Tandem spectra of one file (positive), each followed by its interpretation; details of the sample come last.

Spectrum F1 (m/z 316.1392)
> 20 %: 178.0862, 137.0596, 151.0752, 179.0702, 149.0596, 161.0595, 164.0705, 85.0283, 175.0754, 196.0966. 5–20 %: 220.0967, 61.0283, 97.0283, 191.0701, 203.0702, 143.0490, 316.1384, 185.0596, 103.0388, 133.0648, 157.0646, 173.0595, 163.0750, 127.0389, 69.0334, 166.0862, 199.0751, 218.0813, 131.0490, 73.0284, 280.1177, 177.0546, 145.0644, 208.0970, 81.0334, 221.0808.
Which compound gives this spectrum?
The ion is C14H22NO7+. (p = 1.00). Observed at 51 s.
Fragment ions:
- 61.0283 C2H5O2+
- 69.0334 C4H5O+
- 73.0284 C3H5O2+
- 81.0334 C5H5O+
- 85.0283 C4H5O2+
- 97.0283 C5H5O2+
- 103.0388 C4H7O3+
- 127.0389 C6H7O3+
- 131.0490 C9H7O+
- 133.0648 C9H9O+
- 137.0596 C8H9O2+
- 143.0490 C10H7O+
- 145.0644 C10H9O+
- 149.0596 C9H9O2+
- 151.0752 C9H11O2+
- 157.0646 C11H9O+
- 161.0595 C10H9O2+
- 163.0750 C10H11O2+
- 164.0705 C9H10NO2+
- 166.0862 C9H12NO2+
- 173.0595 C11H9O2+
- 175.0754 C11H11O2+
- 178.0862 C10H12NO2+
- 179.0702 C10H11O3+
- 185.0596 C12H9O2+
- 191.0701 C11H11O3+
- 196.0966 C10H14NO3+
- 199.0751 C13H11O2+
- 203.0702 C12H11O3+
- 208.0970 C11H14NO3+
- 218.0813 C12H12NO3+ (loss of C2H10O4)
- 220.0967 C12H14NO3+ (loss of C2H8O4)
- 221.0808 C12H13O4+ (loss of C2H9NO3)
- 280.1177 C14H18NO5+ (loss of 2 H2O)
- 316.1384 C14H22NO7+ (precursor)

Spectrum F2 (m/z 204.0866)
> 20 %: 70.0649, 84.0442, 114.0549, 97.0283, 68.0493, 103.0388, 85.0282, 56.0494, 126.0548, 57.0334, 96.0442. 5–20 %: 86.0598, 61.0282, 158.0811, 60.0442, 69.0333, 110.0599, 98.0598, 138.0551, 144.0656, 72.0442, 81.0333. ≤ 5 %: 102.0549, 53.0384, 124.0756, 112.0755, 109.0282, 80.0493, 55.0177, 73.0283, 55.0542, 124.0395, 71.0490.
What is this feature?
The ion is C8H14NO5+. (p = 1.00). Observed at 49 s.
Fragment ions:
- 53.0384 C4H5+
- 56.0494 C3H6N+
- 57.0334 C3H5O+
- 60.0442 C2H6NO+
- 61.0282 C2H5O2+
- 68.0493 C4H6N+
- 69.0333 C4H5O+
- 70.0649 C4H8N+
- 72.0442 C3H6NO+
- 81.0333 C5H5O+
- 84.0442 C4H6NO+
- 85.0282 C4H5O2+
- 86.0598 C4H8NO+
- 96.0442 C5H6NO+
- 97.0283 C5H5O2+
- 98.0598 C5H8NO+
- 102.0549 C4H8NO2+
- 103.0388 C4H7O3+
- 110.0599 C6H8NO+ (loss of C2H6O4)
- 114.0549 C5H8NO2+ (loss of C3H6O3)
- 126.0548 C6H8NO2+ (loss of C2H6O3)
- 138.0551 C7H8NO2+ (loss of CH6O3)
- 144.0656 C6H10NO3+ (loss of C2H4O2)
- 158.0811 C7H12NO3+ (loss of CH2O2)

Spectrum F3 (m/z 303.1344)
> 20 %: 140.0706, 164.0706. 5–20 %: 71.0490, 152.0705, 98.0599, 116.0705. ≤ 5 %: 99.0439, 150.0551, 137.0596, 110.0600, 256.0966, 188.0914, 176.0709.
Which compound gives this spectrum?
C16H19N2O4+; most likely C16H18N2O4 as [M+H]+. No structure assigned. (p = 0.93). Observed at 54 s.
Structure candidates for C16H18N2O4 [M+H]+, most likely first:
- Cc1ncc(CO)c(C2NCCc3cc(O)c(O)cc32)c1O: 24%
- N=C(CCc1noc2c1C(=O)CCC2)C1=C(O)CCCC1=O: 5%
- Cc1cc(O)c(C2NCCc3cc(O)c(O)cc32)c(=O)n1C (in silico): 3%
- something else: 68%
Fragment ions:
- 71.0490 C4H7O+
- 98.0599 C5H8NO+
- 99.0439 C5H7O2+
- 116.0705 C5H10NO2+
- 140.0706 C7H10NO2+
- 152.0705 C8H10NO2+
- 164.0706 C9H10NO2+

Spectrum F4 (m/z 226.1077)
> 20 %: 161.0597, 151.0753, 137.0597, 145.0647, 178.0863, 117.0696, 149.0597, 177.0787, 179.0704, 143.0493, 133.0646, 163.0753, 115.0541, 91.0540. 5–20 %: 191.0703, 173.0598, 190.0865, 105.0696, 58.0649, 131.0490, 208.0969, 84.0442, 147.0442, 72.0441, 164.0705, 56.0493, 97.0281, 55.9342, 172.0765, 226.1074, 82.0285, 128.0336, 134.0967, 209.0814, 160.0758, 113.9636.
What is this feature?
C11H16NO4+; most likely C11H15NO4 as [M+H]+. No structure assigned. (p = 0.98). Observed at 54 s.
Structure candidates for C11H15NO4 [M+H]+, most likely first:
- OCC(O)C1NCCc2cc(O)c(O)cc21: 21%
- NCC1OC(CO)Cc2c1ccc(O)c2O: 3%
- something else: 76%
Fragment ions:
- 56.0493 C3H6N+
- 58.0649 C3H8N+
- 72.0441 C3H6NO+
- 82.0285 C4H4NO+
- 84.0442 C4H6NO+
- 91.0540 C7H7+
- 97.0281 C5H5O2+
- 105.0696 C8H9+
- 115.0541 C9H7+
- 117.0696 C9H9+
- 128.0336 C5H6NO3+ (loss of C6H10O)
- 131.0490 C9H7O+ (loss of C2H9NO3)
- 133.0646 C9H9O+ (loss of C2H7NO3)
- 134.0967 C9H12N+ (loss of C2H4O4)
- 137.0597 C8H9O2+ (loss of C3H7NO2)
- 143.0493 C10H7O+ (loss of CH9NO3)
- 145.0647 C10H9O+ (loss of CH7NO3)
- 147.0442 C9H7O2+ (loss of C2H9NO2)
- 149.0597 C9H9O2+ (loss of C2H7NO2)
- 151.0753 C9H11O2+ (loss of C2H5NO2)
- 160.0758 C10H10NO+ (loss of CH6O3)
- 161.0597 C10H9O2+ (loss of CH7NO2)
- 163.0753 C10H11O2+ (loss of CH5NO2)
- 164.0705 C9H10NO2+ (loss of C2H6O2)
- 173.0598 C11H9O2+ (loss of 2 H2O + NH3)
- 177.0787 C10H11NO2+•
- 178.0863 C10H12NO2+ (loss of CH4O2)
- 179.0704 C10H11O3+ (loss of CH5NO)
- 190.0865 C11H12NO2+ (loss of 2 H2O)
- 191.0703 C11H11O3+ (loss of H2O + NH3)
- 208.0969 C11H14NO3+ (loss of H2O)
- 209.0814 C11H13O4+ (loss of NH3)
- 226.1074 C11H16NO4+ (precursor)

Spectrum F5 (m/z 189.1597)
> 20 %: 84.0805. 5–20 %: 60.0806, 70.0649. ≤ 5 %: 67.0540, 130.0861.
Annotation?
[M+H]+, C9H20N2O2, C[N+](C)(C)CCCCC(N)C(=O)[O-], Nepsilon,nepsilon,nepsilon-trimethyllysine [level 2]. (Carboxylic acids and derivatives). Observed at 46 s.
Fragment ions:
- 60.0806 C3H10N+ protonated trimethylamine
- 67.0540 C5H7+
- 84.0805 C5H10N+
- 130.0861 C6H12NO2+ (loss of C3H9N)

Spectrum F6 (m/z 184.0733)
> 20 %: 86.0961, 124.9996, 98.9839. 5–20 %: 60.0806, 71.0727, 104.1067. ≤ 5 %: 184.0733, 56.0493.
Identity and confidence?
C5H15NO4P, seen as [M]+. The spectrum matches Phosphocholine, C[N+](C)(C)CCOP(=O)(O)O (MSI level 2). (Organic nitrogen compounds / Organonitrogen compounds). Observed at 48 s.
Fragment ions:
- 56.0493 C3H6N+
- 60.0806 C3H10N+ protonated trimethylamine
- 86.0961 C5H12N+ (loss of H3PO4)
- 98.9839 H4O4P+ (loss of C5H11N)
- 104.1067 C5H14NO+ choline
- 124.9996 C2H6O4P+ (loss of C3H9N)
- 184.0733 C5H15NO4P+ (precursor)

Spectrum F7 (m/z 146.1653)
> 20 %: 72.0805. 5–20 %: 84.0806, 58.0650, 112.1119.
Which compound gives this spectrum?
spermidine, NCCCCNCCCN; C7H19N3, [M+H]+. No standard was run. Class: Organonitrogen compounds. (p = 0.93). Observed at 39 s.
Structure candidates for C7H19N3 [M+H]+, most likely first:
- spermidine, NCCCCNCCCN: 93%
- something else: 7%
Fragment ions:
- 58.0650 C3H8N+ (loss of C4H12N2)
- 72.0805 C4H10N+ (piece *CCCCN)

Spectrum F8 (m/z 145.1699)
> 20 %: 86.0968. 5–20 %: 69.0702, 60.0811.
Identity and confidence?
The ion is C8H21N2+. Class: Organonitrogen compounds. (p = 1.00). Observed at 42 s.
Structure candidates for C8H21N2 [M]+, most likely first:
- C[N+](C)(C)CCCCCN: 39%
- something else: 61%
Fragment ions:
- 60.0811 C3H10N+ (loss of C5H11N)
- 69.0702 C5H9+ (loss of C3H12N2)
- 86.0968 C5H12N+ (loss of C3H9N)

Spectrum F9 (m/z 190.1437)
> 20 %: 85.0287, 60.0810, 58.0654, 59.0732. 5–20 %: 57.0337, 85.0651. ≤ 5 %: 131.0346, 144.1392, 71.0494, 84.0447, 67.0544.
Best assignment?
C9H20NO3+; most likely C9H19NO3 as [M+H]+. No structure assigned. (p = 0.83). Observed at 51 s.
Fragment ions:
- 57.0337 C3H5O+
- 58.0654 C3H8N+
- 60.0810 C3H10N+
- 85.0287 C4H5O2+
- 85.0651 C5H9O+

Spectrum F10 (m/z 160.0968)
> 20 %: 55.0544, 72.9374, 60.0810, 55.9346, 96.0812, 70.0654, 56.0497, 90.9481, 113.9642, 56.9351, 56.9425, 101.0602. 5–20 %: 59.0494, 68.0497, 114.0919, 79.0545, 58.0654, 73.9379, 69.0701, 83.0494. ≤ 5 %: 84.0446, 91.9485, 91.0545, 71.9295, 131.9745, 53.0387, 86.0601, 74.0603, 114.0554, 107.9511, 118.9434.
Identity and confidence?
C7H14NO3+; most likely C7H13NO3 as [M+H]+. No structure assigned. (p = 0.96). Observed at 52 s.
Fragment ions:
- 55.0544 C4H7+
- 56.0497 C3H6N+
- 58.0654 C3H8N+
- 59.0494 C3H7O+
- 60.0810 C3H10N+
- 68.0497 C4H6N+ (loss of C3H8O3)
- 69.0701 C5H9+ (loss of C2H5NO3)
- 70.0654 C4H8N+ (loss of C3H6O3)
- 79.0545 C6H7+ (loss of CH7NO3)
- 83.0494 C5H7O+ (loss of C2H7NO2)
- 84.0446 C4H6NO+ (loss of C3H8O2)
- 96.0812 C6H10N+ (loss of CH2O2 + H2O)
- 101.0602 C5H9O2+ (loss of C2H5NO)
- 114.0919 C6H12NO+ (loss of CH2O2)

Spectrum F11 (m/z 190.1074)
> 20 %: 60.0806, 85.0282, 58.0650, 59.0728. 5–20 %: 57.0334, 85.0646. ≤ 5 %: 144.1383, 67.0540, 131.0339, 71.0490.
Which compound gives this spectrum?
The ion is C8H16NO4+. (p = 1.00). Observed at 51 s.
Fragment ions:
- 57.0334 C3H5O+
- 58.0650 C3H8N+
- 60.0806 C3H10N+
- 85.0282 C4H5O2+
- 85.0646 C5H9O+

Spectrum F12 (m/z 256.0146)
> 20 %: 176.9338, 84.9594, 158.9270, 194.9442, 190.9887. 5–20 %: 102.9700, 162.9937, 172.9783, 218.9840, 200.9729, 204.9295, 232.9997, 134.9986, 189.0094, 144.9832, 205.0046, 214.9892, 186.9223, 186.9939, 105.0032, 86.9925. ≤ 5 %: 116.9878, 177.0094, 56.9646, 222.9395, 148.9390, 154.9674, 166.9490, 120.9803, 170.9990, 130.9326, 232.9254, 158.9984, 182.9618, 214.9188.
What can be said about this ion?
No annotation. Observed at 42 s.

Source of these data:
Organism or sample type: Piper
MS platform: Orbitrap ID-X
Preparation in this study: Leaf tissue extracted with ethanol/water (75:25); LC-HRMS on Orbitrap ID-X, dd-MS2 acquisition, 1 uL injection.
This injection: extract: ethanol/water 75:25; method: LC-HRMS Orbitrap ID-X, dd-MS2, 1 uL injection; material: leaf
Data set: Piper Plants LC-HRMS Screening
MassIVE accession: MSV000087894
